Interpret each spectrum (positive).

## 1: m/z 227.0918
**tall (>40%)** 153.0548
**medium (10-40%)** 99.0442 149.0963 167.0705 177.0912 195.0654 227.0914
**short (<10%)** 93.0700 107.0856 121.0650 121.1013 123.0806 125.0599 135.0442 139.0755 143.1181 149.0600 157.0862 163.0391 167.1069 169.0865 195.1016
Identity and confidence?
C11H15O5+; most likely C11H14O5 as [M+H]+. No structure assigned. RT = 5.2 min.
Peaks:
  93.0700 C7H9+ loss of C4H6O5
  99.0442 C5H7O2+ loss of C6H8O3
  107.0856 C8H11+ loss of C3H4O5
  121.0650 C8H9O+ loss of C3H6O4
  121.1013 C9H13+ loss of C2H2O5
  123.0806 C8H11O+ loss of C3H4O4
  125.0599 C7H9O2+ loss of C4H6O3
  135.0442 C8H7O2+ loss of C3H8O3
  139.0755 C8H11O2+ loss of C3H4O3
  149.0600 C9H9O2+ loss of C2H6O3
  149.0963 C10H13O+ loss of CH2O4
  153.0548 C8H9O3+ loss of C3H6O2
  157.0862 C8H13O3+ loss of C3H2O2
  163.0391 C9H7O3+ loss of C2H8O2
  167.0705 C9H11O3+ loss of C2H4O2
  169.0865 C9H13O3+ loss of C2H2O2
  195.0654 C10H11O4+ loss of CH4O
  227.0914 precursor

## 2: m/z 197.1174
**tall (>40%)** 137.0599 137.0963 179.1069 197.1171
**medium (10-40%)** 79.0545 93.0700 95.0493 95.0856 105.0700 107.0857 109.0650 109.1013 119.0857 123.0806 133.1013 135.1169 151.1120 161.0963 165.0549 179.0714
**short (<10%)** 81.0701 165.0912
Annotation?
C11H17O3+; most likely C11H16O3 as [M+H]+. No structure assigned. RT = 5.2 min.
Peaks:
  79.0545 C6H7+ loss of C5H10O3
  81.0701 C6H9+ loss of C5H8O3
  93.0700 C7H9+ loss of C4H8O3
  95.0493 C6H7O+ loss of C5H10O2
  95.0856 C7H11+ loss of C4H6O3
  105.0700 C8H9+ loss of C3H8O3
  107.0857 C8H11+ loss of C3H6O3
  109.0650 C7H9O+ loss of C4H8O2
  109.1013 C8H13+ loss of C3H4O3
  119.0857 C9H11+ loss of C2H6O3
  123.0806 C8H11O+ loss of C3H6O2
  133.1013 C10H13+ loss of CH2O2 + H2O
  135.1169 C10H15+ loss of CH2O3
  137.0599 C8H9O2+ loss of C3H8O
  137.0963 C9H13O+ loss of C2H4O2
  151.1120 C10H15O+ loss of CH2O2
  161.0963 C11H13O+ loss of 2 H2O
  165.0912 C10H13O2+ loss of CH4O
  179.1069 C11H15O2+ loss of H2O
  197.1171 precursor
Possible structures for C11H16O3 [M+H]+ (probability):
  Loliolide, CC1(C)CC(O)CC2(C)OC(=O)C=C12: 0.14
  something else: 0.86

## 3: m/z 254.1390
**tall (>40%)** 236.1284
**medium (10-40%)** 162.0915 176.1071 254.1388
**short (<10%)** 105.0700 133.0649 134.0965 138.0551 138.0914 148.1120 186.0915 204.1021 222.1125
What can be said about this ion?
C13H20NO4+; most likely C13H19NO4 as [M+H]+. No structure assigned. RT = 5.2 min.
Peaks:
  138.0551 C7H8NO2+ loss of C6H12O2
  162.0915 C10H12NO+ loss of C3H8O3
  176.1071 C11H14NO+ loss of C2H6O3
  186.0915 C12H12NO+ loss of CH8O3
  204.1021 C12H14NO2+ loss of CH6O2
  236.1284 C13H18NO3+ loss of H2O
  254.1388 precursor

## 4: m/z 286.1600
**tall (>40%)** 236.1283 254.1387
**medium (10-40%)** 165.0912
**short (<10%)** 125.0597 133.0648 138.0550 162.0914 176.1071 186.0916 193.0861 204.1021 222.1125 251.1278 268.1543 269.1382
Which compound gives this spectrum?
Unassigned. RT = 5.3 min

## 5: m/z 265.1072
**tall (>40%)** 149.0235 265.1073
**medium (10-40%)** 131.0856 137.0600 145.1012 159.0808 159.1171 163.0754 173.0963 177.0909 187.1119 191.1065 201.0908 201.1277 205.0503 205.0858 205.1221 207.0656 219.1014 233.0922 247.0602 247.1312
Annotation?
The ion is C14H17O5+. RT = 5.3 min.
Peaks:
  137.0600 C8H9O2+ loss of C6H8O3
  149.0235 C8H5O3+ loss of C6H12O2
  159.0808 C11H11O+ loss of C3H6O4
  159.1171 C12H15+ loss of C2H2O5
  163.0754 C10H11O2+ loss of C4H6O3
  173.0963 C12H13O+ loss of C2H4O4
  177.0909 C11H13O2+ loss of C3H4O3
  187.1119 C13H15O+ loss of CH2O4
  191.1065 C12H15O2+ loss of C2H2O3
  201.0908 C13H13O2+ loss of CH2O2 + H2O
  205.0503 C11H9O4+ loss of C3H8O
  205.0858 C12H13O3+ loss of C2H4O2
  207.0656 C11H11O4+ loss of C3H6O
  219.1014 C13H15O3+ loss of CH2O2
  265.1073 precursor

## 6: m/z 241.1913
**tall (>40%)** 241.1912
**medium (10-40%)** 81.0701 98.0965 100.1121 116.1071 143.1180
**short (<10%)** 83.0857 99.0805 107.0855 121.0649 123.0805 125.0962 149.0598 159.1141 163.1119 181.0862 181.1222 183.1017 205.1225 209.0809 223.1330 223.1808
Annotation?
The ion is C13H25N2O2+. RT = 5.3 min.
Peaks:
  81.0701 C6H9+ loss of C7H16N2O2
  83.0857 C6H11+ loss of C7H14N2O2
  98.0965 C6H12N+ loss of C7H13NO2
  99.0805 C6H11O+ loss of C7H14N2O
  100.1121 C6H14N+ loss of C7H11NO2
  107.0855 C8H11+ loss of C5H14N2O2
  116.1071 C6H14NO+ loss of C7H11NO
  121.0649 C8H9O+ loss of C5H16N2O
  123.0805 C8H11O+ loss of C5H14N2O
  125.0962 C8H13O+ loss of C5H12N2O
  143.1180 C7H15N2O+ loss of C6H10O
  163.1119 C11H15O+ loss of C2H10N2O
  181.1222 C11H17O2+ loss of C2H8N2
  223.1808 C13H23N2O+ loss of H2O
  241.1912 precursor

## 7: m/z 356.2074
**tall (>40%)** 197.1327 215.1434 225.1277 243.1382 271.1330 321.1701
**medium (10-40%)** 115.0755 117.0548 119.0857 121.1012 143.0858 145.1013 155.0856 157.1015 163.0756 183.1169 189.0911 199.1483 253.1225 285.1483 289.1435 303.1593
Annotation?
The ion is C18H30NO6+. RT = 5.4 min.
Peaks:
  115.0755 C6H11O2+
  117.0548 C5H9O3+
  119.0857 C9H11+
  121.1012 C9H13+
  143.0858 C11H11+
  155.0856 C12H11+
  157.1015 C12H13+ loss of C6H17NO6
  163.0756 C10H11O2+ loss of C8H19NO4
  183.1169 C14H15+ loss of C4H15NO6
  189.0911 C12H13O2+ loss of C6H17NO4
  197.1327 C15H17+ loss of C3H13NO6
  199.1483 C15H19+ loss of C3H11NO6
  215.1434 C15H19O+ loss of C3H11NO5
  225.1277 C16H17O+ loss of C2H13NO5
  243.1382 C16H19O2+ loss of C2H11NO4
  253.1225 C17H17O2+ loss of CH13NO4
  271.1330 C17H19O3+ loss of CH11NO3
  285.1483 C18H21O3+ loss of H9NO3
  289.1435 C17H21O4+ loss of CH9NO2
  303.1593 C18H23O4+ loss of 2 H2O + NH3
  321.1701 C18H25O5+ loss of H2O + NH3

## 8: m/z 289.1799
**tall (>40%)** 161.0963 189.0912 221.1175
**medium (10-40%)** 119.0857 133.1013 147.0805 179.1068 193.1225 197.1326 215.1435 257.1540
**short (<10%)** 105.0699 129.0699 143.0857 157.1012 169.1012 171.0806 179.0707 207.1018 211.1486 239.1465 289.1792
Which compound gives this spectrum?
The ion is C18H25O3+. RT = 5.4 min.
Peaks:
  105.0699 C8H9+ loss of C10H16O3
  119.0857 C9H11+ loss of C9H14O3
  129.0699 C10H9+ loss of C8H16O3
  133.1013 C10H13+ loss of C8H12O3
  143.0857 C11H11+ loss of C7H14O3
  147.0805 C10H11O+ loss of C8H14O2
  157.1012 C12H13+ loss of C6H12O3
  161.0963 C11H13O+ loss of C7H12O2
  169.1012 C13H13+ loss of C5H12O3
  171.0806 C12H11O+ loss of C6H14O2
  179.0707 C10H11O3+ loss of C8H14
  179.1068 C11H15O2+ loss of C7H10O
  189.0912 C12H13O2+ loss of C6H12O
  193.1225 C12H17O2+ loss of C6H8O
  197.1326 C15H17+ loss of C3H8O3
  207.1018 C12H15O3+ loss of C6H10
  211.1486 C16H19+ loss of C2H6O3
  215.1435 C15H19O+ loss of C3H6O2
  221.1175 C13H17O3+ loss of C5H8
  257.1540 C17H21O2+ loss of CH4O
  289.1792 precursor

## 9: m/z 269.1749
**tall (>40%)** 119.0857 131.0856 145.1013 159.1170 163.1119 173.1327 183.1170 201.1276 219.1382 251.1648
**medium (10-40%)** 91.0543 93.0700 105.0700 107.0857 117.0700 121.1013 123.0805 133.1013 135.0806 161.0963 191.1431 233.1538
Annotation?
The ion is C15H25O4+. RT = 5.4 min.
Peaks:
  91.0543 C7H7+ loss of C8H18O4
  93.0700 C7H9+ loss of C8H16O4
  105.0700 C8H9+ loss of C7H16O4
  107.0857 C8H11+ loss of C7H14O4
  117.0700 C9H9+ loss of C6H16O4
  119.0857 C9H11+ loss of C6H14O4
  121.1013 C9H13+ loss of C6H12O4
  123.0805 C8H11O+ loss of C7H14O3
  133.1013 C10H13+ loss of C5H12O4
  135.0806 C9H11O+ loss of C6H14O3
  159.1170 C12H15+ loss of C3H10O4
  163.1119 C11H15O+ loss of C4H10O3
  173.1327 C13H17+ loss of C2H8O4
  183.1170 C14H15+ loss of CH10O4
  191.1431 C13H19O+ loss of C2H6O3
  201.1276 C14H17O+ loss of CH8O3
  219.1382 C14H19O2+ loss of CH6O2
  233.1538 C15H21O2+ loss of 2 H2O
  251.1648 C15H23O3+ loss of H2O

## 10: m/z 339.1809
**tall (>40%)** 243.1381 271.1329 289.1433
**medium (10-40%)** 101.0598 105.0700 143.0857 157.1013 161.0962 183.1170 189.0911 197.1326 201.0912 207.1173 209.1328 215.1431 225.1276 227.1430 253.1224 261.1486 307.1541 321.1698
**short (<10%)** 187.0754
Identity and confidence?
The ion is C18H27O6+. RT = 5.4 min.
Peaks:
  101.0598 C5H9O2+
  105.0700 C8H9+
  143.0857 C11H11+ loss of C7H16O6
  157.1013 C12H13+ loss of C6H14O6
  161.0962 C11H13O+ loss of C7H14O5
  183.1170 C14H15+ loss of C4H12O6
  189.0911 C12H13O2+ loss of C6H14O4
  197.1326 C15H17+ loss of C3H10O6
  207.1173 C16H15+ loss of C2H12O6
  209.1328 C16H17+ loss of C2H10O6
  215.1431 C15H19O+ loss of C3H8O5
  225.1276 C16H17O+ loss of C2H10O5
  227.1430 C16H19O+ loss of C2H8O5
  243.1381 C16H19O2+ loss of C2H8O4
  253.1224 C17H17O2+ loss of CH10O4
  261.1486 C16H21O3+ loss of C2H6O3
  271.1329 C17H19O3+ loss of CH8O3
  289.1433 C17H21O4+ loss of CH6O2
  307.1541 C17H23O5+ loss of CH4O
  321.1698 C18H25O5+ loss of H2O

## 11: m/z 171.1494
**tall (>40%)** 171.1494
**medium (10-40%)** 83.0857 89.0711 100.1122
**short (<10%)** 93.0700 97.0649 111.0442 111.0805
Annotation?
C9H19N2O+; most likely C9H18N2O as [M+H]+. No structure assigned. RT = 5.4 min.
Peaks:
  83.0857 C6H11+ loss of C3H8N2O
  89.0711 C3H9N2O+ loss of C6H10
  100.1122 C6H14N+ loss of C3H5NO
  111.0805 C7H11O+ loss of C2H8N2
  171.1494 precursor
Possible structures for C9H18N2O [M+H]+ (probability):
  1-Cyclohexyl-3-ethylurea, CCNC(=O)NC1CCCCC1: 0.12
  2-amino-N-cyclohexylpropanamide, CC(N)C(=O)NC1CCCCC1: 0.07
  something else: 0.81

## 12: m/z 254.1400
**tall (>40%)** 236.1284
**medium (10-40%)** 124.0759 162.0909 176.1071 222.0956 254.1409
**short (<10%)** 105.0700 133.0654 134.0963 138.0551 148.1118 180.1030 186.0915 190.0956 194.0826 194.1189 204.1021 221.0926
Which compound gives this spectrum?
C13H20NO4+; most likely C13H19NO4 as [M+H]+. No structure assigned. RT = 5.5 min.
Peaks:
  124.0759 C7H10NO+ loss of C6H10O3
  138.0551 C7H8NO2+ loss of C6H12O2
  162.0909 C10H12NO+ loss of C3H8O3
  176.1071 C11H14NO+ loss of C2H6O3
  204.1021 C12H14NO2+ loss of CH6O2
  236.1284 C13H18NO3+ loss of H2O
  254.1409 precursor

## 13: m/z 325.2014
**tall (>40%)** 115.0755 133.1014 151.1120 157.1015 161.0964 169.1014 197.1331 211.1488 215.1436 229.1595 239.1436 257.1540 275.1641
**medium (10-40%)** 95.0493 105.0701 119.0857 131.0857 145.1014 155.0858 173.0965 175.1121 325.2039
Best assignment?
The ion is C18H29O5+. RT = 5.5 min.
Peaks:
  95.0493 C6H7O+
  105.0701 C8H9+
  115.0755 C6H11O2+
  119.0857 C9H11+
  133.1014 C10H13+ loss of C8H16O5
  151.1120 C10H15O+ loss of C8H14O4
  155.0858 C12H11+ loss of C6H18O5
  157.1015 C12H13+ loss of C6H16O5
  161.0964 C11H13O+ loss of C7H16O4
  169.1014 C13H13+ loss of C5H16O5
  173.0965 C12H13O+ loss of C6H16O4
  175.1121 C12H15O+ loss of C6H14O4
  197.1331 C15H17+ loss of C3H12O5
  211.1488 C16H19+ loss of C2H10O5
  215.1436 C15H19O+ loss of C3H10O4
  229.1595 C16H21O+ loss of C2H8O4
  239.1436 C17H19O+ loss of CH10O4
  257.1540 C17H21O2+ loss of CH8O3
  275.1641 C17H23O3+ loss of CH6O2
  325.2039 precursor

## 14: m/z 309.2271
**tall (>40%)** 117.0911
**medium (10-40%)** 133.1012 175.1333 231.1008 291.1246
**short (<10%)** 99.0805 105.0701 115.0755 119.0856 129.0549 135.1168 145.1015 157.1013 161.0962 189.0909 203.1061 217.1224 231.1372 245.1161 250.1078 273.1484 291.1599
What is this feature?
C15H33O6+; most likely C15H32O6 as [M+H]+. No structure assigned. RT = 5.5 min.
Peaks:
  99.0805 C6H11O+
  105.0701 C8H9+
  115.0755 C6H11O2+ loss of C9H22O4
  117.0911 C6H13O2+ loss of C9H20O4
  119.0856 C9H11+ loss of C6H22O6
  129.0549 C6H9O3+ loss of C9H24O3
  133.1012 C10H13+ loss of C5H20O6
  135.1168 C10H15+ loss of C5H18O6
  157.1013 C12H13+ loss of C3H20O6
  161.0962 C11H13O+ loss of C4H20O5
  175.1333 C9H19O3+ loss of C6H14O3

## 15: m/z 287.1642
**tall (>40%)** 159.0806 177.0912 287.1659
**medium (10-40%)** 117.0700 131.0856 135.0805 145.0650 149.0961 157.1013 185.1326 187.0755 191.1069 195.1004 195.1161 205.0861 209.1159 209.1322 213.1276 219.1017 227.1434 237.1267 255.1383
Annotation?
The ion is C18H23O3+. RT = 5.5 min.
Peaks:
  117.0700 C9H9+ loss of C9H14O3
  135.0805 C9H11O+ loss of C9H12O2
  145.0650 C10H9O+ loss of C8H14O2
  149.0961 C10H13O+ loss of C8H10O2
  157.1013 C12H13+ loss of C6H10O3
  159.0806 C11H11O+ loss of C7H12O2
  177.0912 C11H13O2+ loss of C7H10O
  185.1326 C14H17+ loss of C4H6O3
  187.0755 C12H11O2+ loss of C6H12O
  191.1069 C12H15O2+ loss of C6H8O
  195.1161 C15H15+ loss of C3H8O3
  205.0861 C12H13O3+ loss of C6H10
  209.1322 C16H17+ loss of C2H6O3
  213.1276 C15H17O+ loss of C3H6O2
  219.1017 C13H15O3+ loss of C5H8
  227.1434 C16H19O+ loss of C2H4O2
  255.1383 C17H19O2+ loss of CH4O
  287.1659 precursor

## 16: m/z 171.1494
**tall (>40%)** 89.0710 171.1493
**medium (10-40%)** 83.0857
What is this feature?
C9H19N2O+; most likely C9H18N2O as [M+H]+. No structure assigned. RT = 5.6 min.
Peaks:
  83.0857 C6H11+ loss of C3H8N2O
  89.0710 C3H9N2O+ loss of C6H10
  171.1493 precursor
Possible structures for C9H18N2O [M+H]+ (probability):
  2-amino-N-cyclohexylpropanamide, CC(N)C(=O)NC1CCCCC1: 0.04
  2-(methylamino)-N-(1-methylcyclopentyl)acetamide, CNCC(=O)NC1(C)CCCC1: 0.04
  1-Cyclohexyl-3-ethylurea, CCNC(=O)NC1CCCCC1: 0.04
  something else: 0.88

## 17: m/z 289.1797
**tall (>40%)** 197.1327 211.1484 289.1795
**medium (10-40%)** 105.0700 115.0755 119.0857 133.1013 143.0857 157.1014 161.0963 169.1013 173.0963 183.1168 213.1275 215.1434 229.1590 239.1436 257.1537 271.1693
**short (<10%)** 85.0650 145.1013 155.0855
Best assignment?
The ion is C18H25O3+. RT = 5.7 min.
Peaks:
  85.0650 C5H9O+
  105.0700 C8H9+ loss of C10H16O3
  115.0755 C6H11O2+ loss of C12H14O
  119.0857 C9H11+ loss of C9H14O3
  133.1013 C10H13+ loss of C8H12O3
  143.0857 C11H11+ loss of C7H14O3
  155.0855 C12H11+ loss of C6H14O3
  157.1014 C12H13+ loss of C6H12O3
  161.0963 C11H13O+ loss of C7H12O2
  169.1013 C13H13+ loss of C5H12O3
  173.0963 C12H13O+ loss of C6H12O2
  183.1168 C14H15+ loss of C4H10O3
  197.1327 C15H17+ loss of C3H8O3
  211.1484 C16H19+ loss of C2H6O3
  213.1275 C15H17O+ loss of C3H8O2
  215.1434 C15H19O+ loss of C3H6O2
  229.1590 C16H21O+ loss of C2H4O2
  239.1436 C17H19O+ loss of CH6O2
  257.1537 C17H21O2+ loss of CH4O
  271.1693 C18H23O2+ loss of H2O
  289.1795 precursor

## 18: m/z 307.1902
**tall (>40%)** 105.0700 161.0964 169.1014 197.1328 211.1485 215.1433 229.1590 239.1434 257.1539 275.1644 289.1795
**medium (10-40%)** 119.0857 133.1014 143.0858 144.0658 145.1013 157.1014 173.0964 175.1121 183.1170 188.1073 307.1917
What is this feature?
The ion is C18H27O4+. RT = 5.7 min.
Peaks:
  105.0700 C8H9+
  119.0857 C9H11+ loss of C9H16O4
  133.1014 C10H13+ loss of C8H14O4
  143.0858 C11H11+ loss of C7H16O4
  157.1014 C12H13+ loss of C6H14O4
  161.0964 C11H13O+ loss of C7H14O3
  173.0964 C12H13O+ loss of C6H14O3
  175.1121 C12H15O+ loss of C6H12O3
  197.1328 C15H17+ loss of C3H10O4
  211.1485 C16H19+ loss of C2H8O4
  215.1433 C15H19O+ loss of C3H8O3
  229.1590 C16H21O+ loss of C2H6O3
  239.1434 C17H19O+ loss of CH8O3
  257.1539 C17H21O2+ loss of CH6O2
  275.1644 C17H23O3+ loss of CH4O
  289.1795 C18H25O3+ loss of H2O
  307.1917 precursor

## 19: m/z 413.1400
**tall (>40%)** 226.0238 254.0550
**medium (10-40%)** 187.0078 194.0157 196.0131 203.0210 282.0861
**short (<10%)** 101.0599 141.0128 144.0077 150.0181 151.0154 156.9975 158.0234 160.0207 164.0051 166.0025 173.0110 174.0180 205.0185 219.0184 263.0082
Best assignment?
No confident match or formula. RT = 5.7 min

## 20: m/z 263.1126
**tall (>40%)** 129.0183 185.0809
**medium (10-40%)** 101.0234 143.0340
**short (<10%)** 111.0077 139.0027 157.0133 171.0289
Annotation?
C11H19O7+; most likely C11H18O7 as [M+H]+. No structure assigned. RT = 5.7 min.
Peaks:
  101.0234 C4H5O3+ loss of C7H14O4
  111.0077 C5H3O3+ loss of C6H16O4
  129.0183 C5H5O4+ loss of C6H14O3
  143.0340 C6H7O4+ loss of C5H12O3
  185.0809 C9H13O4+ loss of C2H6O3
Possible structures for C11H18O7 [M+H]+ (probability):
  CCCCOC(=O)CC(O)(CC(=O)OC)C(=O)O (in silico): 0.05
  CCCCOC(=O)CC(O)(CC(=O)O)C(=O)OC (in silico): 0.04
  CCCOC(=O)CC(O)(CC(=O)OC)C(=O)OC: 0.03
  something else: 0.88

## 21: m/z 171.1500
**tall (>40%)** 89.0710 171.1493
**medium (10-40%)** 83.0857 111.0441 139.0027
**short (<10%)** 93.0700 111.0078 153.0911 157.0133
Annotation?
C9H19N2O+; most likely C9H18N2O as [M+H]+. No structure assigned. RT = 5.7 min.
Peaks:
  83.0857 C6H11+ loss of C3H8N2O
  89.0710 C3H9N2O+ loss of C6H10
  171.1493 precursor
Possible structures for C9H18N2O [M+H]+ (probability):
  2-amino-N-cyclohexylpropanamide, CC(N)C(=O)NC1CCCCC1: 0.07
  3-amino-N-cyclohexylpropanamide, NCCC(=O)NC1CCCCC1: 0.05
  3-(cyclohexylamino)propanamide, NC(=O)CCNC1CCCCC1: 0.04
  something else: 0.84

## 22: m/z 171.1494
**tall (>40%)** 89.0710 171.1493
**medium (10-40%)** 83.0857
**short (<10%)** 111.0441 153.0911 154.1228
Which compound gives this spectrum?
C9H19N2O+; most likely C9H18N2O as [M+H]+. No structure assigned. RT = 5.8 min.
Peaks:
  83.0857 C6H11+ loss of C3H8N2O
  89.0710 C3H9N2O+ loss of C6H10
  171.1493 precursor
Possible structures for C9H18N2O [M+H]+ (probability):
  2-amino-N-cyclohexylpropanamide, CC(N)C(=O)NC1CCCCC1: 0.07
  3-amino-N-cyclohexylpropanamide, NCCC(=O)NC1CCCCC1: 0.05
  3-(cyclohexylamino)propanamide, NC(=O)CCNC1CCCCC1: 0.04
  something else: 0.84

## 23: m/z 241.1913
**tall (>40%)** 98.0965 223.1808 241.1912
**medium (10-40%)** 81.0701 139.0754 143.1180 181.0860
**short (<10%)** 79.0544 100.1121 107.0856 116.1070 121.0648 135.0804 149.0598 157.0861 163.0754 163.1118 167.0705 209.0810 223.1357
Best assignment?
C13H25N2O2+; most likely C13H24N2O2 as [M+H]+. No structure assigned. RT = 5.8 min.
Peaks:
  81.0701 C6H9+ loss of C7H16N2O2
  98.0965 C6H12N+ loss of C7H13NO2
  100.1121 C6H14N+ loss of C7H11NO2
  116.1070 C6H14NO+ loss of C7H11NO
  139.0754 C8H11O2+ loss of C5H14N2
  143.1180 C7H15N2O+ loss of C6H10O
  223.1808 C13H23N2O+ loss of H2O
  241.1912 precursor

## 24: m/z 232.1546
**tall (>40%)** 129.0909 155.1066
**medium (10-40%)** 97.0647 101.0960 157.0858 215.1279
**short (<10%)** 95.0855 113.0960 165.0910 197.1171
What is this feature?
The ion is C11H22NO4+. RT = 5.8 min.
Peaks:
  95.0855 C7H11+ loss of C4H11NO4
  97.0647 C6H9O+ loss of C5H13NO3
  101.0960 C6H13O+ loss of C5H9NO3
  113.0960 C7H13O+ loss of C4H9NO3
  129.0909 C7H13O2+ loss of C4H9NO2
  155.1066 C9H15O2+ loss of C2H7NO2
  157.0858 C8H13O3+ loss of C3H9NO
  197.1171 C11H17O3+ loss of H2O + NH3
  215.1279 C11H19O4+ loss of NH3

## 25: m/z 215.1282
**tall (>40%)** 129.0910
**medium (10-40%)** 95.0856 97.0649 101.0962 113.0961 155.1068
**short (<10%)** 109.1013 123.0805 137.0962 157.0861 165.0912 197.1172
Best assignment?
The ion is C11H19O4+. RT = 5.9 min.
Peaks:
  95.0856 C7H11+ loss of C4H8O4
  97.0649 C6H9O+ loss of C5H10O3
  101.0962 C6H13O+ loss of C5H6O3
  113.0961 C7H13O+ loss of C4H6O3
  129.0910 C7H13O2+ loss of C4H6O2
  155.1068 C9H15O2+ loss of C2H4O2
  157.0861 C8H13O3+ loss of C3H6O
  165.0912 C10H13O2+ loss of CH6O2

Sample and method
Source given for the study: environmental samples
Mass spectrometer: Q Exactive
Extract: solid-phase extraction (PPL)
Setting: coral reef, Moorea
Material: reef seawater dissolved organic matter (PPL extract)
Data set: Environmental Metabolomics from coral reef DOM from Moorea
